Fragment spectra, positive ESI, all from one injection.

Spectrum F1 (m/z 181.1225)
(181.1223, 999) precursor
(121.1015, 637)
(123.0807, 397)
(107.0860, 298) C8H11+ (loss of C3H6O2)
(135.1169, 289) C10H15+ (loss of CH2O2)
(163.1118, 257) C11H15O+ (loss of H2O)
(93.0705, 230) C7H9+ (loss of C4H8O2)
(139.0754, 179) C8H11O2+ (loss of C3H6)
(121.0651, 165) C8H9O+ (loss of C3H8O)
(95.0862, 163) C7H11+ (loss of C4H6O2)
(97.0654, 140) C6H9O+ (loss of C5H8O)
(81.0707, 126) C6H9+
(135.0806, 119) C9H11O+ (loss of C2H6O)
(116.9722, 116)
(125.0600, 101) C7H9O2+ (loss of C4H8)
(79.0550, 99) C6H7+
(69.0701, 93) C5H9+
(145.1013, 86) C11H13+ (loss of 2 H2O)
(139.1117, 85) C9H15O+ (loss of C2H2O)
(111.0809, 82) C7H11O+ (loss of C4H6O)
(139.0392, 82)
(109.1016, 70) C8H13+ (loss of C3H4O2)
(153.1274, 66) C10H17O+ (loss of CO)
(83.0863, 66) C6H11+ (loss of C5H6O2)
(163.0754, 66)
(163.1481, 65)
(67.0545, 63) C5H7+
(83.0499, 58) C5H7O+ (loss of C6H10O)
Call: Ion formula C11H17O2+; adduct and structure open. (p = 1.00). tR 10.0 min.

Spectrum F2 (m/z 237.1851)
(237.1848, 999) precursor
(109.1017, 654) C8H13+
(137.0962, 649) C9H13O+
(121.1015, 606)
(107.0861, 562) C8H11+
(179.1431, 503) C12H19O+ (loss of C3H6O)
(177.1275, 502) C12H17O+ (loss of C3H8O)
(219.1742, 473) C15H23O+ (loss of H2O)
(95.0862, 454) C7H11+
(177.1638, 438) C13H21+ (loss of C2H4O2)
(151.1119, 369) C10H15O+ (loss of C5H10O)
(161.1326, 360) C12H17+ (loss of C3H8O2)
(177.0912, 351)
(123.0808, 300)
(69.0708, 292) C5H9+
(135.1169, 279) C10H15+
(111.0809, 272) C7H11O+
(159.1169, 258) C12H15+ (loss of C3H10O2)
(149.0962, 256) C10H13O+ (loss of C5H12O)
(119.0859, 239) C9H11+
(81.0706, 210) C6H9+
(93.0705, 209) C7H9+
(135.0806, 207) C9H11O+
(163.1119, 207) C11H15O+ (loss of C4H10O)
(195.1016, 201)
(133.1014, 194)
(205.0857, 188)
(175.1484, 185) C13H19+ (loss of C2H6O2)
Call: Ion formula C15H25O2+; adduct and structure open. (p = 1.00). tR 10.0 min.

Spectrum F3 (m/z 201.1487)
(123.1171, 999) C9H15+ (loss of C2H6O3)
(81.0707, 544) C6H9+
(201.1465, 420)
(187.1332, 365) C10H19O3+ (loss of CH2)
(159.1170, 357)
(133.1014, 328)
(83.0863, 300) C6H11+
(145.1011, 282)
(173.0963, 245)
(173.1328, 245)
(160.0756, 207)
(131.0858, 188) C10H11+ (loss of CH10O3)
(67.0551, 181) C5H7+
(159.0803, 177)
(93.0706, 167) C7H9+
(95.0862, 158) C7H11+
(71.0500, 152) C4H7O+
(55.0552, 141) C4H7+
(109.1015, 126) C8H13+ (loss of C3H8O3)
(105.0703, 125) C8H9+ (loss of C3H12O3)
(59.0500, 120) C3H7O+
(109.0652, 119) C7H9O+ (loss of C4H12O2)
(107.0861, 117) C8H11+ (loss of C3H10O3)
(186.1040, 117)
(119.0857, 108) C9H11+ (loss of C2H10O3)
(183.1163, 106)
(151.1116, 102) C10H15O+ (loss of CH6O2)
(57.0708, 101) C4H9+
Call: Ion C11H21O3+, likely [M+H]+ of C11H20O3; structure open. (p = 0.92). tR 10.0 min.
Candidates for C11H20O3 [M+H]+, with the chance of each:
  43% Methyl 9-oxodecanoate, COC(=O)CCCCCCCC(C)=O
  5% methyl (2S,4S,6R)-2,4,6-trimethyl-7-oxoheptanoate, COC(=O)C(C)CC(C)CC(C)C=O
  52% none of these

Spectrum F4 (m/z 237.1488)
(137.0962, 999) C9H13O+
(121.1015, 964)
(109.1016, 939) C8H13+
(179.1431, 833) C12H19O+ (loss of C2H2O2)
(107.0860, 808) C8H11+
(219.1742, 738)
(177.1274, 735) C12H17O+ (loss of C2H4O2)
(177.1637, 711)
(95.0861, 682) C7H11+
(237.1475, 574) precursor
(161.1326, 546) C12H17+ (loss of C2H4O3)
(151.1118, 516) C10H15O+ (loss of C4H6O2)
(177.0911, 507) C11H13O2+ (loss of C3H8O)
(135.1169, 420) C10H15+
(111.0809, 410) C7H11O+
(123.0807, 398)
(69.0707, 385) C5H9+
(159.1170, 358) C12H15+ (loss of C2H6O3)
(175.1482, 350) C13H19+ (loss of CH2O3)
(119.0858, 338) C9H11+
(179.1069, 307) C11H15O2+ (loss of C3H6O)
(149.0962, 306) C10H13O+ (loss of C4H8O2)
(163.1117, 287) C11H15O+ (loss of C3H6O2)
(93.0705, 286) C7H9+
(133.1015, 274)
(201.1639, 273)
(135.0805, 269) C9H11O+
(81.0706, 265) C6H9+
Call: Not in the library, but it fragments like Eremofortin B (C=C(C)C1CC2(C)C(=CC1=O)C1OC1C(O)C2C) offset by -12.0000 = -C. So [M+H]+ of C14H20O3. The link is tentative. tR 10.0 min.

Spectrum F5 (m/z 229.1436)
(147.1169, 999) C11H15+ (loss of CH6O4)
(229.1433, 925) precursor
(165.1275, 498) C11H17O+ (loss of CH2O2 + H2O)
(81.0707, 395) C6H9+
(123.1171, 374) C9H15+
(175.1118, 284) C12H15O+ (loss of 3 H2O)
(119.0858, 262) C9H11+
(211.1328, 219)
(109.1017, 217) C8H13+
(105.0704, 217) C8H9+
(157.1014, 208) C12H13+ (loss of H8O4)
(95.0861, 206) C7H11+
(67.0551, 202) C5H7+
(133.1014, 197)
(121.1015, 188)
(91.0548, 167) C7H7+
(107.0860, 159) C8H11+
(193.1226, 152) C12H17O2+ (loss of 2 H2O)
(109.0652, 143) C7H9O+
(97.0653, 130) C6H9O+
(69.0707, 115) C5H9+
(151.1117, 113)
(93.0704, 106) C7H9+
(57.0708, 106) C4H9+
(83.0863, 105) C6H11+
(169.1012, 103)
(183.1169, 92)
(137.0962, 86)
Call: Tentative: FA 12:2;O2 (C12H20O4, [M+H]+). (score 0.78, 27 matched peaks). tR 10.0 min.

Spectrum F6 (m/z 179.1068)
(179.1066, 999) precursor
(137.0961, 659) C9H13O+ (loss of C2H2O)
(133.1013, 400)
(95.0861, 332) C7H11+ (loss of C4H4O2)
(119.0858, 291) C9H11+ (loss of C2H4O2)
(109.1016, 281) C8H13+ (loss of C3H2O2)
(151.1118, 254) C10H15O+ (loss of CO)
(121.1014, 244)
(81.0706, 239) C6H9+ (loss of C5H6O2)
(161.0961, 230) C11H13O+ (loss of H2O)
(105.0703, 183) C8H9+ (loss of C3H6O2)
(107.0860, 172) C8H11+ (loss of C3H4O2)
(161.1324, 158)
(123.1171, 153) C9H15+ (loss of C2O2)
(93.0705, 148) C7H9+ (loss of C4H6O2)
(67.0551, 127) C5H7+
(109.0652, 124) C7H9O+ (loss of C4H6O)
(123.0807, 122)
(91.0548, 108) C7H7+ (loss of C4H8O2)
(121.0651, 89) C8H9O+ (loss of C3H6O)
(136.0885, 85) C9H12O+•
(137.0600, 78) C8H9O2+ (loss of C3H6)
(95.0497, 68) C6H7O+ (loss of C5H8O)
(135.1169, 64) C10H15+ (loss of CO2)
(151.0756, 62) C9H11O2+ (loss of C2H4)
(79.0550, 56) C6H7+
(69.0707, 56) C5H9+
(137.1323, 55)
Call: Ion formula C11H15O2+; adduct and structure open. Class: Organooxygen compounds. (p = 1.00). tR 10.0 min.

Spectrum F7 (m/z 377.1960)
(377.1956, 999) precursor
(123.0807, 805)
(107.0861, 716) C8H11+
(81.0707, 708) C6H9+
(95.0860, 583) C7H11+
(121.1016, 563)
(299.1641, 553) C19H23O3+ (loss of C2H6O3)
(119.0858, 538) C9H11+
(133.1013, 533)
(285.1489, 527) C18H21O3+ (loss of C3H8O3)
(109.0650, 523) C7H9O+
(93.0706, 512) C7H9+
(345.1698, 494) C20H25O5+ (loss of CH4O)
(257.1536, 490) C17H21O2+
(109.1016, 473) C8H13+
(317.1755, 470) C19H25O4+ (loss of C2H4O2)
(135.0807, 461) C9H11O+
(69.0708, 456) C5H9+
(97.0655, 446) C6H9O+
(327.1587, 436)
(113.0600, 435) C6H9O2+
(161.0961, 431) C11H13O+
(211.1123, 407) C15H15O+
(165.0914, 400) C10H13O2+
(171.1165, 387) C13H15+
(121.0650, 386) C8H9O+
(57.0708, 384) C4H9+
(225.1276, 379) C16H17O+
Call: Ion C21H29O6+, likely [M+H]+ of C21H28O6; structure open. (p = 0.83). tR 10.1 min.

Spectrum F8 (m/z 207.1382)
(207.1378, 999) precursor
(109.0653, 489) C7H9O+ (loss of C6H10O)
(147.1169, 465) C11H15+ (loss of C2H4O2)
(133.1014, 376)
(119.0859, 374) C9H11+ (loss of C4H8O2)
(161.1326, 363) C12H17+ (loss of CH2O2)
(179.1432, 308) C12H19O+ (loss of CO)
(189.1275, 307) C13H17O+ (loss of H2O)
(105.0704, 233) C8H9+
(121.1015, 228)
(147.0805, 225) C10H11O+ (loss of C3H8O)
(95.0861, 214) C7H11+
(123.0807, 209)
(137.0962, 206) C9H13O+ (loss of C4H6O)
(107.0860, 200) C8H11+
(109.1016, 187) C8H13+ (loss of C5H6O2)
(149.0962, 184) C10H13O+ (loss of C3H6O)
(95.0497, 172) C6H7O+
(81.0706, 165) C6H9+
(165.1275, 162) C11H17O+ (loss of C2H2O)
(91.0548, 160) C7H7+
(165.0911, 147) C10H13O2+ (loss of C3H6)
(151.0755, 142) C9H11O2+ (loss of C4H8)
(93.0705, 141) C7H9+
(161.0962, 130) C11H13O+ (loss of C2H6O)
(151.1118, 114) C10H15O+ (loss of C3H4O)
(123.1171, 101) C9H15+ (loss of C4H4O2)
(179.1071, 101) C11H15O2+ (loss of C2H4)
Call: Ion formula C13H19O2+; adduct and structure open. (p = 1.00). tR 10.1 min.

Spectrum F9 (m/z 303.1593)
(113.0601, 999) C6H9O2+
(303.1589, 689) precursor
(243.1378, 301) C16H19O2+ (loss of C2H4O2)
(285.1848, 189)
(95.0861, 189) C7H11+
(257.1534, 185)
(119.0858, 182) C9H11+
(133.1012, 179)
(285.1488, 170) C18H21O3+ (loss of H2O)
(229.1220, 165)
(81.0706, 159) C6H9+
(159.1169, 157) C12H15+
(201.1276, 152) C14H17O+
(109.1017, 148) C8H13+
(69.0707, 146) C5H9+
(107.0860, 142) C8H11+
(121.1015, 140)
(173.0961, 137) C12H13O+
(157.1014, 136) C12H13+
(105.0703, 135) C8H9+
(145.1012, 134) C11H13+
(93.0705, 133) C7H9+
(215.1068, 130) C14H15O2+ (loss of C4H8O2)
(69.0343, 130) C4H5O+
(187.1116, 130) C13H15O+
(183.1167, 129) C14H15+
(137.0960, 127) C9H13O+
(243.1011, 127)
Call: Ion formula C18H23O4+; adduct and structure open. (p = 0.99). tR 10.1 min.

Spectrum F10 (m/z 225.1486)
(147.1169, 999) C11H15+ (loss of C2H6O3)
(225.1479, 910) precursor
(151.1118, 696) C10H15O+ (loss of C3H6O2)
(109.0652, 675) C7H9O+
(193.1224, 598) C12H17O2+ (loss of CH4O)
(165.1275, 471) C11H17O+ (loss of C2H4O2)
(175.1118, 390) C12H15O+ (loss of CH6O2)
(207.1380, 338) C13H19O2+ (loss of H2O)
(133.1013, 286)
(81.0706, 278) C6H9+
(119.0858, 267) C9H11+
(109.1016, 267) C8H13+
(95.0861, 261) C7H11+
(165.0910, 259) C10H13O2+ (loss of C3H8O)
(105.0704, 257) C8H9+
(57.0344, 233) C3H5O+
(123.0808, 231)
(95.0497, 229) C6H7O+
(93.0705, 206) C7H9+
(179.1431, 186) C12H19O+ (loss of CH2O2)
(69.0707, 183) C5H9+
(67.0551, 177) C5H7+
(137.0962, 175) C9H13O+ (loss of C4H8O2)
(91.0548, 171) C7H7+
(121.1014, 170)
(107.0859, 160) C8H11+
(97.0654, 144) C6H9O+
(161.1326, 136) C12H17+ (loss of CH2O2 + H2O)
Call: Ion formula C13H21O3+; adduct and structure open. (p = 1.00). tR 10.1 min.
Candidates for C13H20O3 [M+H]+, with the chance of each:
  19% Methyl jasmonate, CCC=CCC1C(=O)CCC1CC(=O)OC
  81% none of these

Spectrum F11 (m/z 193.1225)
(147.1169, 999) C11H15+ (loss of CH2O2)
(193.1223, 633) precursor
(175.1118, 421) C12H15O+ (loss of H2O)
(105.0703, 245) C8H9+ (loss of C4H8O2)
(119.0858, 239) C9H11+ (loss of C3H6O2)
(133.1013, 199)
(157.1012, 186) C12H13+ (loss of 2 H2O)
(165.1274, 173) C11H17O+ (loss of CO)
(91.0548, 168) C7H7+
(131.0857, 138) C10H11+ (loss of C2H6O2)
(81.0706, 135) C6H9+
(109.0652, 102) C7H9O+ (loss of C5H8O)
(95.0861, 92) C7H11+ (loss of C5H6O2)
(107.0860, 89) C8H11+ (loss of C4H6O2)
(67.0551, 86) C5H7+
(109.1016, 85) C8H13+ (loss of C4H4O2)
(93.0705, 82) C7H9+
(148.1202, 78)
(151.1118, 76) C10H15O+ (loss of C2H2O)
(119.0495, 72) C8H7O+ (loss of C4H10O)
(149.0961, 68) C10H13O+ (loss of C2H4O)
(123.1170, 68) C9H15+ (loss of C3H2O2)
(79.0550, 66) C6H7+
(97.0654, 64) C6H9O+ (loss of C6H8O)
(123.0807, 64)
(121.1014, 53)
(95.0497, 51) C6H7O+ (loss of C6H10O)
(137.0598, 50) C8H9O2+ (loss of C4H8)
Call: Ion formula C12H17O2+; adduct and structure open. (p = 1.00). tR 10.1 min.

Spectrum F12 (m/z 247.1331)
(247.1332, 999) precursor
(105.0703, 539) C8H9+
(187.1118, 374) C13H15O+ (loss of C2H4O2)
(119.0858, 302) C9H11+
(159.1168, 295) C12H15+ (loss of C3H4O3)
(145.1011, 292) C11H13+
(173.1324, 291) C13H17+ (loss of C2H2O3)
(187.1479, 221)
(131.0857, 214) C10H11+
(229.1225, 204) C15H17O2+ (loss of H2O)
(173.0960, 201) C12H13O+ (loss of C3H6O2)
(95.0861, 193) C7H11+
(109.1016, 177) C8H13+
(201.1273, 176) C14H17O+ (loss of CH2O2)
(229.1585, 176)
(135.0441, 169) C8H7O2+
(219.1380, 166) C14H19O2+ (loss of CO)
(187.0754, 150) C12H11O2+ (loss of C3H8O)
(205.1220, 146) C13H17O2+ (loss of C2H2O)
(159.0805, 145) C11H11O+ (loss of C4H8O2)
(107.0859, 140) C8H11+
(81.0706, 132) C6H9+
(133.1013, 125)
(124.0872, 124)
(215.1062, 116)
(121.1013, 115)
(93.0704, 112) C7H9+
(169.1009, 110) C13H13+ (loss of C2H6O3)
Call: Ion formula C15H19O3+; adduct and structure open. (p = 1.00). tR 10.1 min.

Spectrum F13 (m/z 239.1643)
(239.1637, 999) precursor
(207.1380, 654) C13H19O2+ (loss of CH4O)
(109.1016, 618) C8H13+
(109.0653, 565) C7H9O+
(123.0807, 557)
(179.1430, 433) C12H19O+ (loss of C2H4O2)
(137.0961, 312) C9H13O+
(161.1325, 292) C12H17+ (loss of C2H6O3)
(95.0861, 282) C7H11+
(119.0859, 253) C9H11+
(121.1015, 244)
(81.0707, 230) C6H9+
(71.0500, 214) C4H7O+
(133.1013, 207)
(179.1071, 189) C11H15O2+ (loss of C3H8O)
(211.1691, 189) C13H23O2+ (loss of CO)
(67.0551, 185) C5H7+
(69.0707, 178) C5H9+
(57.0345, 168) C3H5O+
(93.0705, 166) C7H9+
(107.0859, 146) C8H11+
(83.0862, 143) C6H11+
(97.0654, 142) C6H9O+
(221.1533, 132)
(105.0703, 131) C8H9+
(151.1116, 130) C10H15O+ (loss of C4H8O2)
(147.1168, 126) C11H15+ (loss of C3H8O3)
(165.0912, 125) C10H13O2+ (loss of C4H10O)
Call: Ion formula C14H23O3+; adduct and structure open. (p = 1.00). tR 10.1 min.

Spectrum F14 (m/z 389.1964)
(389.1960, 999) precursor
(107.0860, 444) C8H11+
(95.0862, 422) C7H11+
(123.0807, 408)
(109.1014, 369) C8H13+
(119.0858, 358) C9H11+
(109.0653, 326) C7H9O+
(121.1014, 318)
(135.0803, 313) C9H11O+
(81.0707, 296) C6H9+
(145.1015, 283) C11H13+
(269.1548, 281) C18H21O2+
(157.1013, 269) C12H13+
(93.0706, 268) C7H9+
(329.1762, 266) C20H25O4+ (loss of C2H4O2)
(105.0703, 262) C8H9+
(133.1010, 262)
(83.0499, 244) C5H7O+
(297.1499, 244) C19H21O3+ (loss of C3H8O3)
(97.0656, 242) C6H9O+
(311.1653, 240) C20H23O3+ (loss of C2H6O3)
(159.1171, 235) C12H15+
(69.0708, 229) C5H9+
(149.0962, 219) C10H13O+
(123.1173, 217) C9H15+
(137.0961, 211) C9H13O+
(147.1169, 210) C11H15+
(357.1690, 202)
Call: Ion formula C22H29O6+; adduct and structure open. (p = 1.00). tR 10.2 min.

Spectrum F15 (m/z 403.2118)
(403.2119, 999) precursor
(107.0860, 572) C8H11+
(95.0862, 566) C7H11+
(109.1017, 489) C8H13+
(81.0707, 466) C6H9+
(119.0858, 461) C9H11+
(93.0705, 448) C7H9+
(325.1797, 416) C21H25O3+ (loss of C2H6O3)
(109.0652, 401) C7H9O+
(121.1018, 401)
(123.0807, 389)
(105.0704, 364) C8H9+
(69.0708, 353) C5H9+
(133.1014, 351)
(137.0962, 346) C9H13O+
(145.1014, 344) C11H13+
(385.1978, 341)
(159.1169, 327) C12H15+
(99.0445, 325) C5H7O2+
(97.0653, 315) C6H9O+
(343.1926, 310) C21H27O4+ (loss of C2H4O2)
(135.0807, 309) C9H11O+
(161.0960, 309) C11H13O+
(135.1172, 305) C10H15+
(123.1171, 296) C9H15+
(111.0814, 295) C7H11O+
(171.1171, 293) C13H15+
(95.0498, 293) C6H7O+
Call: Ion formula C23H31O6+; adduct and structure open. (p = 1.00). tR 10.2 min.

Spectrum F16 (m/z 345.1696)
(247.1329, 999) C15H19O3+ (loss of C5H6O2)
(279.1592, 941) C16H23O4+ (loss of C4H2O)
(237.1482, 486)
(345.1686, 391) precursor
(95.0862, 241) C7H11+
(205.1222, 220) C13H17O2+
(81.0706, 216) C6H9+
(265.1434, 205) C15H21O4+ (loss of C5H4O)
(123.0807, 201)
(107.0861, 197) C8H11+
(121.1013, 191)
(109.1016, 183) C8H13+
(119.0858, 179) C9H11+
(95.0497, 177) C6H7O+
(285.1483, 177)
(277.1802, 168)
(313.1802, 159)
(109.0651, 156) C7H9O+
(133.1011, 155)
(159.1169, 149) C12H15+
(111.0445, 146) C6H7O2+
(267.1378, 145) C18H19O2+ (loss of C2H6O3)
(69.0708, 145) C5H9+
(93.0705, 144) C7H9+
(285.1848, 139)
(135.0806, 133) C9H11O+
(225.1278, 131) C16H17O+
(211.1118, 126) C15H15O+
Call: Ion formula C20H25O5+; adduct and structure open. (p = 1.00). tR 10.2 min.

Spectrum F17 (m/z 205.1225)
(205.1222, 999) precursor
(145.1012, 375) C11H13+ (loss of C2H4O2)
(163.1117, 265) C11H15O+ (loss of C2H2O)
(159.1169, 253) C12H15+ (loss of CH2O2)
(113.9640, 200)
(131.0856, 188) C10H11+ (loss of C3H6O2)
(187.1117, 182) C13H15O+ (loss of H2O)
(177.1274, 174) C12H17O+ (loss of CO)
(121.1014, 172)
(119.0858, 163) C9H11+ (loss of C4H6O2)
(107.0860, 150) C8H11+ (loss of C5H6O2)
(145.0649, 139) C10H9O+ (loss of C3H8O)
(105.0704, 134) C8H9+
(131.9743, 132)
(121.0651, 132) C8H9O+ (loss of C5H8O)
(135.1168, 131) C10H15+ (loss of C3H2O2)
(131.0492, 130) C9H7O+ (loss of C4H10O)
(117.0701, 119) C9H9+ (loss of C4H8O2)
(135.0805, 117) C9H11O+ (loss of C4H6O)
(163.0752, 115) C10H11O2+ (loss of C3H6)
(149.1324, 105) C11H17+ (loss of C2O2)
(177.0912, 102) C11H13O2+ (loss of C2H4)
(149.0233, 102)
(147.1169, 102) C11H15+ (loss of C2H2O2)
(93.0705, 99) C7H9+
(147.0805, 90) C10H11O+ (loss of C3H6O)
(149.0960, 87) C10H13O+ (loss of C3H4O)
(187.1482, 86)
Call: Ion formula C13H17O2+; adduct and structure open. (p = 1.00) Co-elutes with F16, which gives this ion as a fragment: possibly formed in the source. tR 10.2 min.

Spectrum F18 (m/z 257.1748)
(207.1380, 999) C13H19O2+ (loss of CH6O2)
(161.1325, 481) C12H17+ (loss of C2H8O4)
(179.1431, 391) C12H19O+ (loss of C2H6O3)
(189.1275, 172) C13H17O+ (loss of CH8O3)
(225.1483, 149) C13H21O3+ (loss of CH4O)
(243.1590, 147) C13H23O4+ (loss of CH2)
(119.0859, 134) C9H11+
(239.1633, 119)
(208.1413, 112)
(69.0708, 112) C5H9+
(95.0861, 112) C7H11+
(123.0806, 104)
(81.0706, 92) C6H9+
(147.1169, 81) C11H15+
(105.0703, 77) C8H9+
(171.1168, 73) C13H15+ (loss of CH10O4)
(133.1012, 70)
(137.0961, 66) C9H13O+
(121.1015, 65)
(107.0859, 61) C8H11+
(109.0653, 57) C7H9O+
(93.0705, 56) C7H9+
(109.1017, 54) C8H13+
(226.1802, 52)
(97.0654, 49) C6H9O+
(113.0601, 49) C6H9O2+
(145.1013, 48) C11H13+
(83.0862, 48) C6H11+
Call: Ion C14H25O4+, likely [M+H]+ of C14H24O4; structure open. (p = 0.97). tR 10.2 min.

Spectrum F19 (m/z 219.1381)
(219.1373, 999) precursor
(159.1168, 652) C12H15+ (loss of C2H4O2)
(159.0805, 370) C11H11O+ (loss of C3H8O)
(145.1012, 359) C11H13+ (loss of C3H6O2)
(131.0856, 296) C10H11+ (loss of C4H8O2)
(173.1325, 291) C13H17+ (loss of CH2O2)
(107.0859, 273) C8H11+
(177.1273, 249) C12H17O+ (loss of C2H2O)
(201.1273, 236) C14H17O+ (loss of H2O)
(119.0858, 228) C9H11+
(121.1014, 225)
(177.0911, 207) C11H13O2+ (loss of C3H6)
(173.0962, 178) C12H13O+ (loss of C2H6O)
(105.0703, 176) C8H9+
(133.1013, 175)
(161.1324, 170) C12H17+ (loss of C2H2O2)
(161.0961, 166) C11H13O+ (loss of C3H6O)
(149.0962, 160) C10H13O+ (loss of C4H6O)
(191.1064, 153) C12H15O2+ (loss of C2H4)
(201.1637, 153)
(135.1169, 142) C10H15+ (loss of C4H4O2)
(201.0907, 137)
(95.0861, 136) C7H11+
(93.0705, 132) C7H9+
(81.0706, 124) C6H9+
(191.1430, 120) C13H19O+ (loss of CO)
(123.0806, 119)
(135.0807, 119) C9H11O+ (loss of C5H8O)
Call: Ion formula C14H19O2+; adduct and structure open. (p = 1.00). tR 10.2 min.

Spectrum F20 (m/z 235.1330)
(235.1334, 999) precursor
(83.0862, 986) C6H11+
(97.1017, 675) C7H13+
(69.0707, 574) C5H9+
(81.0706, 558) C6H9+
(95.0861, 549) C7H11+
(175.1117, 546) C12H15O+ (loss of C2H4O2)
(163.1481, 535) C12H19+ (loss of C2O3)
(121.1014, 518)
(133.1012, 512)
(107.0859, 500) C8H11+
(55.0551, 452) C4H7+
(119.0858, 439) C9H11+
(57.0708, 436) C4H9+
(161.0963, 375) C11H13O+ (loss of C3H6O2)
(93.0705, 371) C7H9+
(198.1852, 369)
(109.1016, 356) C8H13+
(147.1168, 347) C11H15+ (loss of C3H4O3)
(161.1324, 347) C12H17+ (loss of C2H2O3)
(111.0809, 336) C7H11O+
(181.1585, 310)
(114.0917, 299)
(97.0654, 293) C6H9O+
(100.0762, 283)
(203.1064, 277) C13H15O2+ (loss of CH4O)
(175.0755, 275) C11H11O2+ (loss of C3H8O)
(175.1481, 261)
Call: Ion C14H19O3+, likely [M+H]+ of C14H18O3; structure open. (p = 0.95). tR 10.2 min.

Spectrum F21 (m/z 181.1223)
(181.1222, 999) precursor
(121.1014, 853)
(123.0807, 548)
(111.0808, 462) C7H11O+ (loss of C4H6O)
(107.0860, 452) C8H11+ (loss of C3H6O2)
(93.0705, 451) C7H9+ (loss of C4H8O2)
(135.1169, 451) C10H15+ (loss of CH2O2)
(163.1117, 384) C11H15O+ (loss of H2O)
(83.0499, 317) C5H7O+ (loss of C6H10O)
(81.0706, 249) C6H9+
(95.0861, 214) C7H11+ (loss of C4H6O2)
(121.0651, 207) C8H9O+ (loss of C3H8O)
(79.0550, 200) C6H7+
(139.0753, 198) C8H11O2+ (loss of C3H6)
(67.0544, 198) C5H7+
(83.0863, 161) C6H11+ (loss of C5H6O2)
(97.0653, 159) C6H9O+ (loss of C5H8O)
(69.0700, 157) C5H9+
(116.9722, 157)
(145.1011, 152) C11H13+ (loss of 2 H2O)
(163.1481, 146)
(153.1274, 143) C10H17O+ (loss of CO)
(135.0805, 124) C9H11O+ (loss of C2H6O)
(55.0181, 123) C3H3O+
(109.1016, 115) C8H13+ (loss of C3H4O2)
(55.0545, 113) C4H7+
(119.0858, 111) C9H11+ (loss of C2H6O2)
(91.0547, 106) C7H7+ (loss of C4H10O2)
Call: Ion formula C11H17O2+; adduct and structure open. (p = 1.00). tR 10.2 min.

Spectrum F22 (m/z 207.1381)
(207.1378, 999) precursor
(161.1324, 801) C12H17+ (loss of CH2O2)
(179.1429, 370) C12H19O+ (loss of CO)
(119.0857, 369) C9H11+ (loss of C4H8O2)
(123.0806, 298)
(189.1273, 259) C13H17O+ (loss of H2O)
(133.1012, 251)
(105.0703, 203) C8H9+
(147.1168, 195) C11H15+ (loss of C2H4O2)
(95.0861, 166) C7H11+
(81.0706, 156) C6H9+
(91.0547, 130) C7H7+
(109.0652, 110) C7H9O+ (loss of C6H10O)
(93.0704, 108) C7H9+
(163.1117, 107) C11H15O+ (loss of C2H4O)
(171.1167, 99) C13H15+ (loss of 2 H2O)
(107.0860, 96) C8H11+
(121.1014, 95)
(145.1011, 94) C11H13+ (loss of C2H6O2)
(147.0804, 83) C10H11O+ (loss of C3H8O)
(67.0550, 82) C5H7+
(162.1358, 80)
(137.0962, 77) C9H13O+ (loss of C4H6O)
(79.0549, 76) C6H7+
(109.1015, 70) C8H13+ (loss of C5H6O2)
(97.0653, 69) C6H9O+
(69.0707, 62) C5H9+
(149.0962, 59) C10H13O+ (loss of C3H6O)
Call: Ion formula C13H19O2+; adduct and structure open. (p = 1.00). tR 10.2 min.

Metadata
Listed for the study as a whole: Synechococcus, environmental samples
MS platform: Q Exactive
Method: Neg mode, MS1
Material: marine DOM
Title: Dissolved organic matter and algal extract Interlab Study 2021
Keywords: Marine water, Phytoplankton
